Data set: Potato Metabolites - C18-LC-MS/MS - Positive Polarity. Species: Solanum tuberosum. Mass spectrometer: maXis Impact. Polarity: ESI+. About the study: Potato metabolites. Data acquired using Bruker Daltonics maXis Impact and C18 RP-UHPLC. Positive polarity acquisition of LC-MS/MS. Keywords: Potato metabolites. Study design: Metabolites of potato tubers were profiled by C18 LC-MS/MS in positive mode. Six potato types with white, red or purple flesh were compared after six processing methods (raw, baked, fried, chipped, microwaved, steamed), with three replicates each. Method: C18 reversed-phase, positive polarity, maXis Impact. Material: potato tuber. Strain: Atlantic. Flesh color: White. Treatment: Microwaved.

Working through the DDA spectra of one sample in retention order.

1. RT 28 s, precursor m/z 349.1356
  95.061:6 C5H7N2+
  112.086:9 C5H10N3+
  116.070:27 C5H10NO2+
  130.096:18 C5H12N3O+
  136.063:9
  138.018:8 C6H4NO3+
  156.029:8 C6H6NO4+
  158.092:17 C6H12N3O2+
  164.033:5 C8H6NO3+
  175.119:100 C6H15N4O2+
  186.075:8 C8H12NO4+
  190.050:11 C10H8NO3+
  208.060:8 C10H10NO4+
  226.072:7 C10H12NO5+
  235.071:18 C11H11N2O4+
  236.055:23 C11H10NO5+
  245.124:20 C9H17N4O4+
  254.066:5 C11H12NO6+ (CH9N3O2 lost)
  272.078:5 C11H14NO7+ (CH7N3O lost)
  289.113:5 C10H17N4O6+ (C2H4O2 lost)
  290.087:7 C11H16NO8+ (CH5N3 lost)
  349.136:25 C12H21N4O8+ precursor
Interpretation: C12H21N4O8+; most likely C12H20N4O8 as [M+H]+. No structure assigned.
Ranked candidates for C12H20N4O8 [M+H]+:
  N=C(N)NCCCC(NC(=O)C(O)(CC(=O)O)CC(=O)O)C(=O)O, p=26%
  N2-(2-Carboxymethyl-2-hydroxysuccinoyl)arginine, COC(=O)C(O)(CC(=O)O)C(=O)NC(CCCNC(=N)N)C(=O)O, p=6%
  none of these, p=68%

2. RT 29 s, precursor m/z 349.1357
  95.059:10 C5H7N2+
  98.059:7 C5H8NO+
  112.085:9 C5H10N3+
  116.071:29 C5H10NO2+
  130.099:11
  136.061:13 C4H10NO4+
  138.017:9
  144.066:7 C6H10NO3+
  156.030:7 C6H6NO4+
  158.092:17 C6H12N3O2+
  174.038:9
  175.119:100 C6H15N4O2+
  176.121:11
  190.049:7 C10H8NO3+
  208.061:7 C10H10NO4+
  226.073:8 C10H12NO5+
  235.072:10 C11H11N2O4+
  236.056:18 C11H10NO5+
  245.125:21 C9H17N4O4+
  254.064:7
  272.077:7 C11H14NO7+ (CH7N3O lost)
  349.135:23 C12H21N4O8+ precursor
Interpretation: C12H21N4O8+; most likely C12H20N4O8 as [M+H]+. No structure assigned. Likely class: Carboxylic acids and derivatives.
Ranked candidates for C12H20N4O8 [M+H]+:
  N=C(N)NCCCC(NC(=O)C(O)(CC(=O)O)CC(=O)O)C(=O)O, p=26%
  N2-(2-Carboxymethyl-2-hydroxysuccinoyl)arginine, COC(=O)C(O)(CC(=O)O)C(=O)NC(CCCNC(=N)N)C(=O)O, p=6%
  none of these, p=68%

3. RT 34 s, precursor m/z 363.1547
  91.054:3
  95.050:3
  119.049:15 C8H7O+
  123.044:29 C7H7O2+
  124.047:2
  136.076:100 C8H10NO+
  137.078:7
  147.044:18 C9H7O2+
  165.055:68 C9H9O3+
  166.058:5
  182.082:55 C9H12NO3+
  183.084:6
Interpretation: Composition C18H23N2O6+; not identified further. Likely class: Carboxylic acids and derivatives.

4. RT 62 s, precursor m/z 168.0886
  94.040:4
  97.040:5 C4H5N2O+ (C2H5N3 lost)
  98.072:14 C4H8N3+ (C2H2N2O lost)
  99.054:2
  109.040:14 C5H5N2O+ (CH5N3 lost)
  111.043:3
  124.050:9 C5H6N3O+ (CH4N2 lost)
  126.066:100 C5H8N3O+ (CH2N2 lost)
  127.051:8
  127.067:5
  151.061:38 C6H7N4O+ (NH3 lost)
  152.063:3
Interpretation: C6H10N5O+; most likely C6H9N5O as [M+H]+. No structure assigned. Likely class: Diazines.

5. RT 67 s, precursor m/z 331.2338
  84.080:28 C5H10N+
  85.085:7
  85.947:6
  86.095:12 C5H12N+
  90.952:7
  100.958:5
  102.110:5
  113.959:6
  129.103:100
  130.107:8
  132.961:6
  147.112:7 C6H15N2O2+
  158.889:6
  166.074:5
  183.118:12
  184.098:7 C9H14NO3+
  199.103:7
  201.123:28 C9H17N2O3+
  208.128:6 C7H18N3O4+
  218.150:57 C9H20N3O3+
  221.007:9
  225.160:7 C12H21N2O2+
Interpretation: C15H31N4O4+; most likely C15H30N4O4 as [M+H]+. No structure assigned.

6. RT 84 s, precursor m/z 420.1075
  84.046:15 C4H6NO+
  113.023:44 C5H5O3+
  116.016:26 C4H6NOS+
  130.049:29 C5H8NO3+
  142.031:8 C6H8NOS+
  144.012:25 C5H6NO2S+
  162.022:83 C5H8NO3S+
  163.027:9
  170.027:17 C7H8NO2S+
  179.048:100
  180.052:7
  181.043:11 C8H9N2OS+
  187.051:13 C10H7N2O2+
  227.051:12
  229.031:7
  231.042:9
  233.059:35 C8H13N2O4S+
  234.064:10
  245.056:13 C12H9N2O4+
  273.052:11
  308.091:16 C10H18N3O6S+
  345.079:11
Interpretation: C15H22N3O9S+; most likely C15H21N3O9S as [M+H]+. No structure assigned. Likely class: Carboxylic acids and derivatives.

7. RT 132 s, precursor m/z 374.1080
  78.035:3
  85.029:5 C4H5O2+
  95.015:5
  96.043:2
  101.027:4
  106.028:17 C6H4NO+
  107.027:3
  113.021:11
  123.012:2
  124.039:100 C6H6NO2+
  125.043:9
  126.043:3
  131.034:3
  141.019:11 C6H5O4+
  159.026:3
  166.084:3
  180.066:19 C9H10NO3+
  181.071:4
  198.076:94 C9H12NO4+
  198.131:2
  199.079:16
  240.088:2
Interpretation: C15H20NO10+; most likely C15H19NO10 as [M+H]+. No structure assigned. Likely class: Organooxygen compounds.
Ranked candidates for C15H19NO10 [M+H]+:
  O=C(OCC(O)COC1OC(C(=O)O)C(O)C(O)C1O)c1cccnc1 (in silico), p=15%
  O=C(OCC(CO)OC1OC(C(=O)O)C(O)C(O)C1O)c1cccnc1 (in silico), p=6%
  none of these, p=79%

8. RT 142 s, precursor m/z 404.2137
  85.042:8
  86.098:10
  87.056:13 C3H7N2O+
  98.023:8 C4H4NO2+
  112.041:12
  115.051:30 C4H7N2O2+
  138.090:9
  139.061:8
  157.060:67 C6H9N2O3+
  167.046:17 C7H7N2O3+
  168.031:14
  174.088:39 C6H12N3O3+
  183.112:22 C9H15N2O2+
  185.056:50 C7H9N2O4+
  186.056:9 C11H8NO2+
  200.141:29
  202.083:100 C7H12N3O4+
  203.137:31
  213.117:10
  228.136:11
  270.146:22 C12H20N3O4+
  300.154:10
Interpretation: C16H30N5O7+; most likely C16H29N5O7 as [M+H]+. No structure assigned.
Ranked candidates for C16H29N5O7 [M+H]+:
  CC(C)CC(NC(=O)C(CC(N)=O)NC(=O)C(N)CO)C(=O)NC(C)C(=O)O (in silico), p=12%
  CCC(C)C(NC(=O)C(CC(N)=O)NC(=O)C(N)CO)C(=O)NC(C)C(=O)O (in silico), p=4%
  none of these, p=84%

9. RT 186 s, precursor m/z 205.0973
  91.055:6 C7H7+
  105.071:4
  115.054:22 C9H7+ (C2H6N2O2 lost)
  116.060:5
  117.058:19
  118.065:100 C8H8N+ (piece *c1c[nH]c2ccccc12)
  119.069:8
  127.055:4 C10H7+ (CH6N2O2 lost)
  130.064:22 C9H8N+ indolylmethyl (quinolinium)
  131.071:5
  132.080:21 C9H10N+ (piece *Cc1c[nH]c2ccccc12)
  132.111:4
  133.085:4
  142.065:30 C10H8N+ (CH5NO2 lost)
  143.073:38
  144.079:17 C10H10N+ (CH3NO2 lost)
  144.121:4
  146.061:43 C9H8NO+ (C2H5NO lost)
  155.065:5
  159.089:11
  170.060:14 C11H8NO+ (H2O + NH3 lost)
  188.070:11 C11H10NO2+ (NH3 lost)
Interpretation: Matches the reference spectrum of Tryptophan. Formula C11H12N2O2, ion [M+H]+, structure NC(Cc1c[nH]c2ccccc12)C(=O)O. Compound class: Organoheterocyclic compounds > Indoles and derivatives.

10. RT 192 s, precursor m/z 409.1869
  118.064:2
  132.080:5 C9H10N+
  142.065:2
  144.082:6 C10H10N+
  146.060:29 C9H8NO+
  147.064:6
  159.091:9 C10H11N2+
  170.059:3
  188.071:100 C11H10NO2+
  189.074:16
  205.096:19 C11H13N2O2+
  206.100:3
Interpretation: Composition C22H25N4O4+; not identified further. Likely class: Indoles and derivatives.
Ranked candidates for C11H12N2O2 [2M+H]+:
  Tryptophan, NC(Cc1c[nH]c2ccccc12)C(=O)O, p=30%
  none of these, p=70%

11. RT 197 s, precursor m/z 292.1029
  98.061:15 C5H8NO+
  112.010:13
  113.058:15
  118.064:13 C8H8N+
  129.057:17
  136.075:25 C8H10NO+
  137.078:13
  138.018:32 C6H4NO3+
  139.006:14
  140.072:16
  146.066:14
  151.027:14
  156.029:17 C6H6NO4+
  164.070:26 C9H10NO2+
  168.064:23 C8H10NO3+
  182.082:45 C9H12NO3+
  186.073:15
  188.068:14
  192.066:100 C10H10NO3+
  200.090:21
  210.076:45 C10H12NO4+ (CH6O4 lost)
  228.088:22 C10H14NO5+ (CH2O2 + H2O lost)
Interpretation: C11H18NO8+; most likely C11H17NO8 as [M+H]+. No structure assigned. Likely class: Carboxylic acids and derivatives.
Ranked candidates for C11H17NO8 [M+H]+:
  CC(C)C(NC(=O)CC(O)(CC(=O)O)C(=O)O)C(=O)O (in silico), p=10%
  CC(C)C(NC(=O)C(O)(CC(=O)O)CC(=O)O)C(=O)O (in silico), p=9%
  none of these, p=81%

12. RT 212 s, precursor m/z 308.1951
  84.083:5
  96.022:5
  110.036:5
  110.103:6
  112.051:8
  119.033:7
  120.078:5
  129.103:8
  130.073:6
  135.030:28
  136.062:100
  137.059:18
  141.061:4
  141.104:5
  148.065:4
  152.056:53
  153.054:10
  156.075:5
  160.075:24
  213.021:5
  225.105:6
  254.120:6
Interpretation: No annotation.

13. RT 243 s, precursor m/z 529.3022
  84.081:8 C5H10N+
  112.113:11 C7H14N+
  123.045:14 C7H7O2+
  124.047:7
  129.103:9
  129.140:21
  136.074:14
  163.036:26 C4H7N2O5+
  165.055:10 C9H9O3+
  187.109:9
  201.089:10
  216.135:7 C9H18N3O3+
  220.098:34 C12H14NO3+
  221.132:9 C17H17+
  222.113:100 C12H16NO3+
  223.116:12
  291.167:23 C11H23N4O5+
  293.185:77 C16H25N2O3+
  294.189:12
  367.267:9
  483.155:11
  529.299:38 C28H41N4O6+ precursor
Interpretation: C28H41N4O6+; most likely C28H40N4O6 as [M+H]+. No structure assigned. Likely class: Phenols.

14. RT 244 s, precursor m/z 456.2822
  86.097:10 C5H12N+
  129.100:5
  130.049:41 C5H8NO3+
  136.075:6 C8H10NO+
  147.077:100 C5H11N2O3+
  148.079:14
  161.107:6 C10H13N2+
  169.134:51 C9H17N2O+
  170.136:10
  171.148:45 C9H19N2O+
  172.151:9
  185.164:9
  197.127:52
  199.143:41
  243.131:11 C6H19N4O6+
  260.160:66 C11H22N3O4+
  261.163:9
  293.194:6
  310.217:7
  313.224:5 C15H29N4O3+
  359.226:5 C16H31N4O5+ (C5H7NO lost)
  456.280:6 C21H38N5O6+ precursor
Interpretation: C21H38N5O6+; most likely C21H37N5O6 as [M+H]+. No structure assigned. Likely class: Polypeptides.
Ranked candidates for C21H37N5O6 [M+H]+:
  CC(C)CC(NC(=O)C(NC(=O)C1CCCN1)C(C)C)C(=O)NC(CCC(N)=O)C(=O)O (in silico), p=14%
  CCC(C)C(NC(=O)C(NC(=O)C1CCCN1)C(C)C)C(=O)NC(CCC(N)=O)C(=O)O (in silico), p=7%
  none of these, p=79%

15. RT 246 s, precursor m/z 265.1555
  89.039:5 C7H5+
  117.034:33 C8H5O+
  118.037:2
  123.044:4
  134.036:4
  135.044:5 C8H7O2+
  145.029:100 C9H5O2+
  146.032:9
  149.060:20 C9H9O2+ (piece *C=Cc1ccc(O)c(OC)c1)
  163.039:7 C9H7O3+ caffeoyl acylium
  177.055:97 C10H9O3+ feruloyl acylium
  178.058:9
  222.113:3
Interpretation: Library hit: Feruloylputrescine; C14H20N2O3; [M+H]+; COc1cc(C=CC(=O)NCCCCN)ccc1O. Belongs to Phenylpropanoids and polyketides / Cinnamic acids and derivatives.

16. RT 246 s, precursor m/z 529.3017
  112.113:3
  129.139:2
  145.028:7 C9H5O2+
  163.039:18 C9H7O3+
  165.054:3
  177.055:100 C10H9O3+
  178.057:9
  220.097:28 C12H14NO3+
  221.100:3
  222.112:29 C12H16NO3+
  223.116:4
  248.129:9 C14H18NO3+
  265.155:63 C14H21N2O3+
  266.157:8
  291.170:24 C16H23N2O3+
  292.174:5
  293.186:21 C16H25N2O3+
  294.188:6
  529.303:7 C28H41N4O6+ precursor
Interpretation: Composition C28H41N4O6+; not identified further.

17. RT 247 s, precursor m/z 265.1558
  89.039:6 C7H5+
  117.034:37 C8H5O+
  118.037:3
  134.036:4
  145.029:100 C9H5O2+
  146.032:9
  149.060:19 C9H9O2+ (piece *C=Cc1ccc(O)c(OC)c1)
  163.039:2 C9H7O3+ caffeoyl acylium
  177.055:87 C10H9O3+ feruloyl acylium
  178.058:7
Interpretation: Feruloylputrescine, C14H20N2O3, [M+H]+, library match (level 2). SMILES COc1cc(C=CC(=O)NCCCCN)ccc1O

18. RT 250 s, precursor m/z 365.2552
  84.083:5
  86.098:2
  89.040:2
  112.086:4
  112.112:54 C7H14N+
  113.117:6
  117.032:3
  120.081:9
  129.139:22 C7H17N2+
  135.042:5
  145.028:14 C9H5O2+
  149.075:3
  155.117:3
  163.039:85 C9H7O3+
  164.041:11
  176.112:3
  220.097:100 C12H14NO3+
  221.100:11
  291.171:24 C16H23N2O3+ (C3H10N2 lost)
  292.175:3
  293.193:3
  365.255:3 C19H33N4O3+ precursor
Interpretation: C19H33N4O3+; most likely C19H32N4O3 as [M+H]+. No structure assigned.
Ranked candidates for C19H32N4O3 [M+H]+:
  COC(=O)c1ccc(C(=O)NCCCNCCCCNCCCN)cc1, p=21%
  NCCCNCCCCNCCCNC(=O)C=Cc1ccc(O)c(O)c1 (in silico), p=15%
  none of these, p=64%

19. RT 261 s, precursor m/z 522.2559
  103.054:5 C8H7+
  118.086:8 C5H12NO2+
  120.081:100
  121.084:9
  165.103:55 C9H13N2O+
  166.105:5
  183.112:12 C9H15N2O2+
  186.090:9 C12H12NO+
  195.076:4 C9H11N2O3+
  212.103:6 C9H14N3O3+
  213.087:5 C9H13N2O4+
  229.118:16 C10H17N2O4+
  230.116:5
  240.098:5 C10H14N3O4+
  241.083:6 C10H13N2O5+
  242.081:12 C14H12NO3+
  248.139:5 C13H18N3O2+
  258.109:6 C10H16N3O5+
  259.107:12 C14H15N2O3+
  276.133:24 C14H18N3O3+
  357.175:9 C15H25N4O6+
  405.176:5 C19H25N4O6+
Interpretation: C24H36N5O8+; most likely C24H35N5O8 as [M+H]+. No structure assigned.
Ranked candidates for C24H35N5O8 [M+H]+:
  CC(C)C(NC(=O)C(CCC(=O)O)NC(=O)C(CCC(N)=O)NC(=O)C(N)Cc1ccccc1)C(=O)O (in silico), p=21%
  none of these, p=79%

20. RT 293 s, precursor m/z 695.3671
  123.044:1
  165.055:1
  221.129:2 C12H17N2O2+
  222.114:51 C12H16NO3+
  223.116:6
  236.128:1
  293.187:21 C16H25N2O3+
  294.190:3
  457.233:3
  458.236:1
  474.259:2
  513.309:2
  531.319:4
  532.320:1
  678.342:1
  695.367:100 C37H51N4O9+ precursor
Interpretation: C37H51N4O9+; most likely C37H50N4O9 as [M+H]+. No structure assigned.
Ranked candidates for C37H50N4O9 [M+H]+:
  NCCCN(CCCCN(CCCNC(=O)CCc1ccc(O)c(O)c1)C(=O)CCc1ccc(O)c(O)c1)C(=O)CCc1ccc(O)c(O)c1, p=19%
  O=C(CCc1ccc(O)c(O)c1)NCCCNCCCCN(CCCNC(=O)CCc1ccc(O)c(O)c1)C(=O)CCc1ccc(O)c(O)c1 (in silico), p=19%
  none of these, p=62%

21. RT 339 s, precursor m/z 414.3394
  107.085:3 C8H11+
  109.100:3 C8H13+
  114.092:5 C6H12NO+
  121.101:4 C9H13+
  124.113:2
  126.129:5 C8H16N+
  131.085:3 C10H11+
  133.102:4 C10H13+
  145.101:6 C11H13+
  147.117:9 C11H15+
  157.101:13 C12H13+
  159.119:7
  171.118:3 C13H15+
  175.112:6 C12H15O+
  197.133:5 C15H17+
  253.197:25 C19H25+
  254.201:8
  271.207:17 C19H27O+
  272.210:3
  396.328:17 C27H42NO+ (H2O lost)
  397.332:7
  414.339:100 C27H44NO2+ precursor
Interpretation: Level 3: C27H43NO2 | [M+H]+ | Solasodine or isomer | CC1CCC2(NC1)OC1CC3C4CC=C5CC(O)CCC5(C)C4CCC3(C)C1C2C. (Steroids and steroid derivatives)

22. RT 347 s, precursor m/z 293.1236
  83.049:26 C5H7O+
  85.029:57 C4H5O2+
  95.050:34 C6H7O+
  97.065:22 C6H9O+
  109.028:28 C6H5O2+
  111.045:100 C6H7O2+
  112.049:15
  121.066:14
  123.044:12 C7H7O2+
  125.059:19 C7H9O2+
  127.036:18
  129.054:54 C6H9O3+
  135.042:13
  137.058:10 C8H9O2+
  147.070:12
  153.055:60 C8H9O3+
  157.047:14
  163.062:11
  171.065:36 C8H11O4+
  183.064:11 C9H11O4+
  213.074:11 C10H13O5+ (C2H8O3 lost)
  239.092:11 C12H15O5+ (3 H2O lost)
Interpretation: Composition C12H21O8+; not identified further.

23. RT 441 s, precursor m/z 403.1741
  91.057:11
  93.074:15
  95.048:4
  99.047:7
  100.059:4
  103.041:6
  105.070:14 C8H9+
  106.073:4
  111.044:6 C6H7O2+
  113.024:4
  119.049:100 C8H7O+
  120.051:16
  121.065:18 C8H9O+
  122.069:5
  129.054:6 C6H9O3+
  137.060:5 C8H9O2+
  157.102:5 C12H13+
  206.957:4
  229.923:3
  265.107:8 C14H17O5+
  305.113:3
  374.020:3
Interpretation: C22H27O7+; most likely C22H26O7 as [M+H]+. No structure assigned. Likely class: Benzene and substituted derivatives.
Ranked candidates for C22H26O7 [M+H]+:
  Cc1ccc(C2OC3COC(c4ccc(CO)cc4)OC3C(C(O)CO)O2)cc1 (in silico), p=6%
  Cc1ccc(C2OCC3OC(c4ccc(CO)cc4)OC(C(O)CO)C3O2)cc1 (in silico), p=4%
  Cc1ccc(C(=O)OCC(O)C(O)C(O)C2COC(c3ccc(C)cc3)O2)cc1 (in silico), p=4%
  none of these, p=86%

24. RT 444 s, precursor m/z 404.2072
  91.055:6 C7H7+
  93.071:17 C7H9+
  99.045:5 C5H7O2+
  103.042:4
  103.056:4
  105.070:100 C8H9+
  106.072:10
  111.044:13 C6H7O2+
  117.057:4
  119.050:6 C8H7O+
  121.065:73 C8H9O+
  122.067:16
  129.055:16 C6H9O3+
  131.084:3
  138.025:4
  143.083:4
  147.064:8 C6H11O4+
  166.041:4
  185.012:4
  221.035:3
  267.121:3
  387.184:3
Interpretation: C22H30NO6+; most likely C22H26O6 as [M+NH4]+. No structure assigned.
Ranked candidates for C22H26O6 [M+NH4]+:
  Cc1ccc(C2OC3COC(c4ccc(C)cc4)OC3C(C(O)CO)O2)cc1, p=47%
  Cc1ccc(C2OCC(C(O)C(O)C3COC(c4ccc(C)cc4)O3)O2)cc1, p=9%
  Cc1ccccc1C1OC2COC(c3ccccc3C)OC2C(C(O)CO)O1, p=4%
  Cc1ccc(C2OCC(C3OC(c4ccc(C)cc4)OC3C(O)CO)O2)cc1, p=3%
  none of these, p=37%

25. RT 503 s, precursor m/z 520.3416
  51.967:9
  84.092:9
  86.098:8
  88.044:10
  104.108:20 C5H14NO+
  119.047:9
  124.994:7
  140.917:11
  161.133:7 C12H17+
  165.173:9
  184.075:100
  185.080:9
  190.962:13
  231.999:11
  264.103:7
  332.015:8
  337.273:17 C21H37O3+
  339.267:11
  354.805:9
  382.412:8
  389.886:9
  406.013:10
Interpretation: LPC 18:2, C26H50NO7P, [M+H]+; lysophosphatidylcholine by its class-specific fragments. Double-bond position and branching are not determined.

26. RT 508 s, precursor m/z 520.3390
  86.002:4
  86.097:7 C5H12N+
  104.106:26 C5H14NO+
  105.111:4
  124.999:13 C2H6O4P+
  129.104:3
  166.062:5 C5H13NO3P+
  181.027:7
  184.074:100 C5H15NO4P+
  185.075:12
  189.161:3
  203.947:3
  213.902:3
  270.978:3
  297.003:3
  302.974:4
  337.271:9 C21H37O3+
  338.279:4
  357.172:3
  472.408:3
  502.327:7 C26H49NO6P+ (H2O lost)
  520.339:11 C26H51NO7P+ precursor
Interpretation: Lipid: LPC 18:2 (C26H50NO7P, [M+H]+).
